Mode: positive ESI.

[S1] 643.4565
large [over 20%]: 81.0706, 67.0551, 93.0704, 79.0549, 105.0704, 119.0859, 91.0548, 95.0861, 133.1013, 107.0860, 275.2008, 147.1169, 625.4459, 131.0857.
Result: Composition C39H63O7+; not identified further. Estimated probability 0.97. CE 27.5.
Assigned peaks: m/z 625.4459 C39H61O6+ (loss of H2O); m/z 275.2008 C18H27O2+; m/z 147.1169 C11H15+; m/z 133.1013 C10H13+; m/z 131.0857 C10H11+; m/z 119.0859 C9H11+; m/z 107.0860 C8H11+; m/z 105.0704 C8H9+; m/z 95.0861 C7H11+; m/z 93.0704 C7H9+; m/z 91.0548 C7H7+; m/z 81.0706 C6H9+; m/z 79.0549 C6H7+; m/z 67.0551 C5H7+

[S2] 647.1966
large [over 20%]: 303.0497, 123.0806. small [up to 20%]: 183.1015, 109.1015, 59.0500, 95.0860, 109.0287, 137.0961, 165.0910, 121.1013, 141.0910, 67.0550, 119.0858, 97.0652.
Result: Tentative composition C31H35O15+. Estimated probability 0.80. CE 27.5.
Assigned peaks: m/z 303.0497 C15H11O7+; m/z 183.1015 C10H15O3+; m/z 165.0910 C10H13O2+; m/z 141.0910 C8H13O2+; m/z 137.0961 C9H13O+; m/z 123.0806 C8H11O+; m/z 121.1013 C9H13+; m/z 119.0858 C9H11+; m/z 109.1015 C8H13+; m/z 109.0287 C6H5O2+; m/z 97.0652 C6H9O+; m/z 95.0860 C7H11+; m/z 67.0550 C5H7+; m/z 59.0500 C3H7O+

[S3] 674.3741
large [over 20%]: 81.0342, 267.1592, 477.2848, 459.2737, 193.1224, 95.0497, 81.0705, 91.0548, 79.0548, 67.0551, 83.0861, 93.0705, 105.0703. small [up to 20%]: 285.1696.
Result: Ion C33H56NO13+, likely [M+NH4]+ of C33H52O13; structure open. Estimated probability 0.91. CE 27.5.
Assigned peaks: m/z 477.2848 C27H41O7+; m/z 285.1696 C15H25O5+; m/z 267.1592 C15H23O4+; m/z 193.1224 C12H17O2+; m/z 105.0703 C8H9+; m/z 95.0497 C6H7O+; m/z 93.0705 C7H9+; m/z 91.0548 C7H7+; m/z 83.0861 C6H11+; m/z 81.0705 C6H9+; m/z 81.0342 C5H5O+; m/z 79.0548 C6H7+; m/z 67.0551 C5H7+

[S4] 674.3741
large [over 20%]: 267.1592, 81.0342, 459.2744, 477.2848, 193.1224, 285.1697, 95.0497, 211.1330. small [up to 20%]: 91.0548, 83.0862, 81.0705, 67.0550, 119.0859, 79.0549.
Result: Ion C33H56NO13+, likely [M+NH4]+ of C33H52O13; structure open. Estimated probability 0.91. CE 27.5.
Assigned peaks: m/z 477.2848 C27H41O7+; m/z 285.1697 C15H25O5+; m/z 267.1592 C15H23O4+; m/z 211.1330 C12H19O3+; m/z 193.1224 C12H17O2+; m/z 119.0859 C9H11+; m/z 95.0497 C6H7O+; m/z 91.0548 C7H7+; m/z 83.0862 C6H11+; m/z 81.0705 C6H9+; m/z 81.0342 C5H5O+; m/z 79.0549 C6H7+; m/z 67.0550 C5H7+

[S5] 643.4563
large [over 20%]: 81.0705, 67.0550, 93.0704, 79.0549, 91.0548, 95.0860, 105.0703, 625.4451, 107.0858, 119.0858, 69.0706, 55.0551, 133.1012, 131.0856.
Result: Composition C39H63O7+; not identified further. Estimated probability 0.97. CE 27.5.
Assigned peaks: m/z 625.4451 C39H61O6+ (loss of H2O); m/z 133.1012 C10H13+; m/z 131.0856 C10H11+; m/z 119.0858 C9H11+; m/z 107.0858 C8H11+; m/z 105.0703 C8H9+; m/z 95.0860 C7H11+; m/z 93.0704 C7H9+; m/z 91.0548 C7H7+; m/z 81.0705 C6H9+; m/z 79.0549 C6H7+; m/z 69.0706 C5H9+; m/z 67.0550 C5H7+; m/z 55.0551 C4H7+

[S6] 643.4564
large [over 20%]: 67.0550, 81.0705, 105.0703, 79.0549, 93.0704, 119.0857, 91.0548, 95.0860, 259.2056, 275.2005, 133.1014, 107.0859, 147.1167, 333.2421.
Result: Composition C39H63O7+; not identified further. Estimated probability 0.97. CE 27.5.
Assigned peaks: m/z 333.2421 C21H33O3+; m/z 275.2005 C18H27O2+; m/z 259.2056 C18H27O+; m/z 147.1167 C11H15+; m/z 133.1014 C10H13+; m/z 119.0857 C9H11+; m/z 107.0859 C8H11+; m/z 105.0703 C8H9+; m/z 95.0860 C7H11+; m/z 93.0704 C7H9+; m/z 91.0548 C7H7+; m/z 81.0705 C6H9+; m/z 79.0549 C6H7+; m/z 67.0550 C5H7+

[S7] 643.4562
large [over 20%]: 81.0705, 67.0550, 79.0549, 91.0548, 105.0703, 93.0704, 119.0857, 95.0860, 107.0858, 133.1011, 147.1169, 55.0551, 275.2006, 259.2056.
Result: Composition C39H63O7+; not identified further. Estimated probability 0.97. CE 27.5.
Assigned peaks: m/z 275.2006 C18H27O2+; m/z 259.2056 C18H27O+; m/z 147.1169 C11H15+; m/z 133.1011 C10H13+; m/z 119.0857 C9H11+; m/z 107.0858 C8H11+; m/z 105.0703 C8H9+; m/z 95.0860 C7H11+; m/z 93.0704 C7H9+; m/z 91.0548 C7H7+; m/z 81.0705 C6H9+; m/z 79.0549 C6H7+; m/z 67.0550 C5H7+; m/z 55.0551 C4H7+

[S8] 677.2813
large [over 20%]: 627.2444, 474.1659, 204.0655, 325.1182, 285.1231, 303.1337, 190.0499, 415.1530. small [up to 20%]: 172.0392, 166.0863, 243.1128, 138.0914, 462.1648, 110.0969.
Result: Ion C35H41N4O10+, likely [M+H]+ of C35H40N4O10; structure open. Estimated probability 0.98. CE 27.5.
Assigned peaks: m/z 627.2444 C34H35N4O8+ (loss of CH6O2); m/z 474.1659 C26H24N3O6+; m/z 462.1648 C22H26N2O9+•; m/z 415.1530 C24H21N3O4+•; m/z 325.1182 C18H17N2O4+; m/z 303.1337 C16H19N2O4+; m/z 285.1231 C16H17N2O3+; m/z 243.1128 C14H15N2O2+; m/z 204.0655 C11H10NO3+; m/z 190.0499 C10H8NO3+; m/z 172.0392 C10H6NO2+; m/z 166.0863 C9H12NO2+; m/z 138.0914 C8H12NO+; m/z 110.0969 C7H12N+

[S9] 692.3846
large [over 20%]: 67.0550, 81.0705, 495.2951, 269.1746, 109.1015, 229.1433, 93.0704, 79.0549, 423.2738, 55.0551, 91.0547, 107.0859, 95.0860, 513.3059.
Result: Ion C33H58NO14+, likely [M+NH4]+ of C33H54O14; structure open. Estimated probability 0.95. CE 27.5.
Assigned peaks: m/z 513.3059 C27H45O9+; m/z 495.2951 C27H43O8+; m/z 423.2738 C24H39O6+; m/z 269.1746 C15H25O4+; m/z 229.1433 C12H21O4+; m/z 109.1015 C8H13+; m/z 107.0859 C8H11+; m/z 95.0860 C7H11+; m/z 93.0704 C7H9+; m/z 91.0547 C7H7+; m/z 81.0705 C6H9+; m/z 79.0549 C6H7+; m/z 67.0550 C5H7+; m/z 55.0551 C4H7+

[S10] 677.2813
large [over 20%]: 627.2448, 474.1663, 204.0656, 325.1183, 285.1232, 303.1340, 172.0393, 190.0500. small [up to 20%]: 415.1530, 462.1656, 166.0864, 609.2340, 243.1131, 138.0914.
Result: Ion C35H41N4O10+, likely [M+H]+ of C35H40N4O10; structure open. Estimated probability 0.98. CE 27.5.
Assigned peaks: m/z 627.2448 C34H35N4O8+ (loss of CH6O2); m/z 609.2340 C34H33N4O7+ (loss of CH8O3); m/z 474.1663 C26H24N3O6+; m/z 462.1656 C25H24N3O6+; m/z 415.1530 C24H21N3O4+•; m/z 325.1183 C18H17N2O4+; m/z 303.1340 C16H19N2O4+; m/z 285.1232 C16H17N2O3+; m/z 243.1131 C14H15N2O2+; m/z 204.0656 C11H10NO3+; m/z 190.0500 C10H8NO3+; m/z 172.0393 C10H6NO2+; m/z 166.0864 C9H12NO2+; m/z 138.0914 C8H12NO+

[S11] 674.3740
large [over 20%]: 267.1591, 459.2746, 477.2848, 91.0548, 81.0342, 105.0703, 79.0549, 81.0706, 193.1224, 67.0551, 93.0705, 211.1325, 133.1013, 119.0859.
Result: Ion C33H56NO13+, likely [M+NH4]+ of C33H52O13; structure open. Estimated probability 0.90. CE 27.5.
Assigned peaks: m/z 477.2848 C27H41O7+; m/z 267.1591 C15H23O4+; m/z 211.1325 C12H19O3+; m/z 193.1224 C12H17O2+; m/z 133.1013 C10H13+; m/z 119.0859 C9H11+; m/z 105.0703 C8H9+; m/z 93.0705 C7H9+; m/z 91.0548 C7H7+; m/z 81.0706 C6H9+; m/z 81.0342 C5H5O+; m/z 79.0549 C6H7+; m/z 67.0551 C5H7+

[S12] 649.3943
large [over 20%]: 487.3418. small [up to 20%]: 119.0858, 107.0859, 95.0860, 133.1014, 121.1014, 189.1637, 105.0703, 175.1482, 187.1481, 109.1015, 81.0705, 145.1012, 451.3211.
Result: Ion C36H57O10+, likely [M+H]+ of C36H56O10; structure open. Estimated probability 1.00. CE 27.5.
Assigned peaks: m/z 487.3418 C30H47O5+; m/z 451.3211 C30H43O3+; m/z 189.1637 C14H21+; m/z 187.1481 C14H19+; m/z 175.1482 C13H19+; m/z 145.1012 C11H13+; m/z 133.1014 C10H13+; m/z 121.1014 C9H13+; m/z 119.0858 C9H11+; m/z 109.1015 C8H13+; m/z 107.0859 C8H11+; m/z 105.0703 C8H9+; m/z 95.0860 C7H11+; m/z 81.0705 C6H9+

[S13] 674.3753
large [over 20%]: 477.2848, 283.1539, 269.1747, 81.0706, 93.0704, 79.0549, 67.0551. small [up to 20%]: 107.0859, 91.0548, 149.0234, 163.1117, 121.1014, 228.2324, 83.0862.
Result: Ion C33H56NO13+, likely [M+NH4]+ of C33H52O13; structure open. Estimated probability 0.95. CE 27.5.
Assigned peaks: m/z 477.2848 C27H41O7+; m/z 283.1539 C15H23O5+; m/z 269.1747 C15H25O4+; m/z 228.2324 C14H30NO+; m/z 163.1117 C11H15O+; m/z 149.0234 C8H5O3+; m/z 121.1014 C9H13+; m/z 107.0859 C8H11+; m/z 93.0704 C7H9+; m/z 91.0548 C7H7+; m/z 83.0862 C6H11+; m/z 81.0706 C6H9+; m/z 79.0549 C6H7+; m/z 67.0551 C5H7+

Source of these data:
Source given for the study: Carya illinoinensis
Acquired on: Q Exactive
Dataset: Reference metabolome of Carya illinoinensis, several tissues, redundant spectra removed
